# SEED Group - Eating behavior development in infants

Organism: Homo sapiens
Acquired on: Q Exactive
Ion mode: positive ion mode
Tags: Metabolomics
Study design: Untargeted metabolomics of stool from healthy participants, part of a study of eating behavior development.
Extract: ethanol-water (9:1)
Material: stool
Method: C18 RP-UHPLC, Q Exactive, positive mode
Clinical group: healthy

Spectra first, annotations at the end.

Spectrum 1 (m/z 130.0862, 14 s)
- 72.0810 (52) [C4H10N+ (loss of C2H2O2)]
- 84.0445 (208) [C4H6NO+ (loss of C2H6O)]
- 84.0808 (1000) [C5H10N+ (loss of CH2O2)]
- 85.0841 (33)
- 86.0965 (39)
- 114.0913 (39)
- 130.0862 (361) [precursor]
Spectrum 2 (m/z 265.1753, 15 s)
- 81.0336 (69) [C5H5O+]
- 84.0808 (1000) [C5H10N+]
- 86.0964 (886) [C5H12N+]
- 98.0965 (47) [C6H12N+]
- 103.1229 (190) [C5H15N2+]
- 111.0440 (59) [C6H7O2+]
- 122.0712 (68)
- 164.1069 (189) [C10H14NO+]
- 168.1017 (35)
- 181.1334 (301) [C10H17N2O+ (loss of CH8O4)]
- 194.1174 (95) [C11H16NO2+ (loss of H9NO3)]
- 212.1280 (451) [C11H18NO3+ (loss of 2 H2O + NH3)]
- 229.1546 (322) [C11H21N2O3+ (loss of 2 H2O)]
- 230.1385 (145) [C11H20NO4+ (loss of H2O + NH3)]
- 247.1649 (276) [C11H23N2O4+ (loss of H2O)]
- 265.1753 (485) [precursor]
Spectrum 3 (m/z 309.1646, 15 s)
- 81.0335 (112) [C5H5O+]
- 82.0652 (88) [C5H8N+]
- 84.0808 (963) [C5H10N+]
- 86.0964 (83) [C5H12N+]
- 96.0443 (86) [C5H6NO+]
- 98.0962 (65) [C6H12N+]
- 110.0600 (148) [C6H8NO+]
- 126.0911 (65)
- 128.0705 (857) [C6H10NO2+]
- 130.0862 (452) [C6H12NO2+]
- 142.0861 (59)
- 147.1125 (105) [C6H15N2O2+]
- 159.1127 (89) [C7H15N2O2+]
- 195.0767 (81)
- 213.0869 (81)
- 224.1475 (184)
- 225.1233 (1000) [C11H17N2O3+ (loss of CH8O4)]
- 255.1343 (60) [C12H19N2O4+ (loss of 3 H2O)]
- 273.1438 (459) [C12H21N2O5+ (loss of 2 H2O)]
- 291.1182 (92)
- 291.1540 (299) [C12H23N2O6+ (loss of H2O)]
- 309.1641 (466) [precursor]
Spectrum 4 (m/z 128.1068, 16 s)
- 60.0448 (215) [C2H6NO+ (loss of C5H8)]
- 68.9824 (34)
- 69.0701 (609) [C5H9+ (loss of C2H5NO)]
- 72.0446 (253) [C3H6NO+ (loss of C4H8)]
- 82.0139 (39)
- 82.0652 (112) [C5H8N+ (loss of C2H6O)]
- 83.0605 (49)
- 84.0808 (256) [C5H10N+ (loss of C2H4O)]
- 86.0964 (1000) [C5H12N+ (loss of C2H2O)]
- 86.9927 (85)
- 87.0998 (42)
- 100.0243 (203)
- 105.0032 (149)
- 118.0347 (78)
- 128.1069 (916) [precursor]
Spectrum 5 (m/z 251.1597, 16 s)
- 69.0703 (33)
- 70.0654 (76) [C4H8N+]
- 72.0810 (1000) [C4H10N+]
- 84.0808 (113) [C5H10N+]
- 86.0965 (920) [C5H12N+]
- 87.0996 (35)
- 89.1072 (50) [C4H13N2+]
- 103.1229 (588) [C5H15N2+]
- 113.1074 (37)
- 135.0163 (33)
- 148.0601 (51) [C5H10NO4+]
- 167.1177 (34)
- 198.1124 (312) [C10H16NO3+ (loss of 2 H2O + NH3)]
- 209.0088 (76)
- 215.1389 (221) [C10H19N2O3+ (loss of 2 H2O)]
- 216.1231 (359) [C10H18NO4+ (loss of H2O + NH3)]
- 233.1495 (162) [C10H21N2O4+ (loss of H2O)]
- 234.1334 (74) [C10H20NO5+ (loss of NH3)]
- 251.1597 (449) [precursor]
Spectrum 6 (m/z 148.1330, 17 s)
- 60.0812 (74) [C3H10N+ (loss of C4H8O2)]
- 84.0444 (93)
- 84.0808 (1000) [C5H10N+ (loss of C2H8O2)]
- 85.0841 (108)
- 130.0862 (318)
- 131.0897 (44)
- 148.1330 (908) [precursor]
Spectrum 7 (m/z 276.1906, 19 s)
- 70.0654 (79) [C4H8N+]
- 72.0810 (107) [C4H10N+]
- 84.0808 (718) [C5H10N+]
- 86.0965 (899) [C5H12N+]
- 96.0807 (130) [C6H10N+]
- 98.0964 (1000) [C6H12N+]
- 103.1230 (108) [C5H15N2+]
- 112.1120 (72) [C7H14N+]
- 114.0914 (109) [C6H12NO+]
- 117.0546 (148) [C5H9O3+]
- 128.1070 (232) [C7H14NO+]
- 129.1021 (92) [C6H13N2O+]
- 131.1179 (192) [C6H15N2O+]
- 145.1335 (557) [C7H17N2O+]
- 163.0277 (132)
- 164.1070 (196) [C10H14NO+]
- 193.1335 (186) [C11H17N2O+ (loss of CH9NO3)]
- 223.1442 (646) [C12H19N2O2+ (loss of 2 H2O + NH3)]
- 241.1547 (151) [C12H21N2O3+ (loss of H2O + NH3)]
- 258.1813 (89) [C12H24N3O3+ (loss of H2O)]
- 259.1641 (99) [C12H23N2O4+ (loss of NH3)]
- 276.1908 (212) [precursor]
Spectrum 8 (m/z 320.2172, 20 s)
- 70.0654 (122) [C4H8N+]
- 72.0810 (129) [C4H10N+]
- 84.0809 (949) [C5H10N+]
- 86.0965 (300) [C5H12N+]
- 98.0964 (131) [C6H12N+]
- 113.1073 (104) [C6H13N2+]
- 115.1229 (103) [C6H15N2+]
- 128.1069 (96) [C7H14NO+]
- 140.1069 (350) [C8H14NO+]
- 142.1227 (104) [C8H16NO+]
- 143.1178 (124) [C7H15N2O+]
- 145.1335 (296) [C7H17N2O+]
- 159.1492 (104) [C8H19N2O+]
- 164.1070 (131) [C10H14NO+]
- 176.1068 (89) [C11H14NO+]
- 232.1177 (108) [C10H18NO5+ (loss of C4H12N2)]
- 233.1494 (79) [C10H21N2O4+ (loss of C4H9NO)]
- 237.1597 (1000) [C13H21N2O2+ (loss of CH9NO3)]
- 267.1699 (185) [C14H23N2O3+ (loss of 2 H2O + NH3)]
- 285.1802 (86) [C14H25N2O4+ (loss of H2O + NH3)]
- 303.1903 (169) [C14H27N2O5+ (loss of NH3)]
- 320.2162 (123) [precursor]

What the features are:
1 (130.0862): Composition C6H12NO2+; not identified further. Class: Carboxylic acids and derivatives. Confidence 1.00.
2 (265.1753): Likely formula C11H24N2O5 ([M+H]+, ion C11H25N2O5+). Confidence 0.99.
Possible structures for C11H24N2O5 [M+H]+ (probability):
  NCCCCCNCC(=O)C(O)C(O)C(O)CO (in silico) 0.13
  NCCCCCNC(C=O)C(O)C(O)C(O)CO (in silico) 0.03
  none of these 0.84
3 (309.1646): C12H24N2O7, [M+H]+: fructosyl-lysine or an isomer (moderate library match). NC(CCCCNCC(=O)C(O)C(O)C(O)CO)C(=O)O
4 (128.1068): Composition C7H14NO+; not identified further. Confidence 0.97.
5 (251.1597): Likely formula C10H22N2O5 ([M+H]+, ion C10H23N2O5+).
Possible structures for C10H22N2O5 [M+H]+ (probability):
  NCCCCNCC(=O)C(O)C(O)C(O)CO (in silico) 0.05
  NCCCCNC1C(O)OC(CO)C(O)C1O (in silico) 0.04
  NCCCCNCC1(O)OC(CO)C(O)C1O (in silico) 0.04
  NCCCCNC(C=O)C(O)C(O)C(O)CO (in silico) 0.03
  none of these 0.84
6 (148.1330): Composition C7H18NO2+; not identified further.
Possible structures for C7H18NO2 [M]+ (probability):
  2,2-dimethoxyethyl(trimethyl)azanium, COC(C[N+](C)(C)C)OC 0.10
  2,4-dihydroxybutyl(trimethyl)azanium, C[N+](C)(C)CC(O)CCO 0.09
  2-(2-hydroxyethoxy)ethyl-trimethylazanium, C[N+](C)(C)CCOCCO 0.05
  CC(O)C(O)C[N+](C)(C)C (in silico) 0.04
  none of these 0.72
7 (276.1906): Best ion formula, uncertain: C12H26N3O4+.
8 (320.2172): Best ion formula, uncertain: C14H30N3O5+. Confidence 0.75.
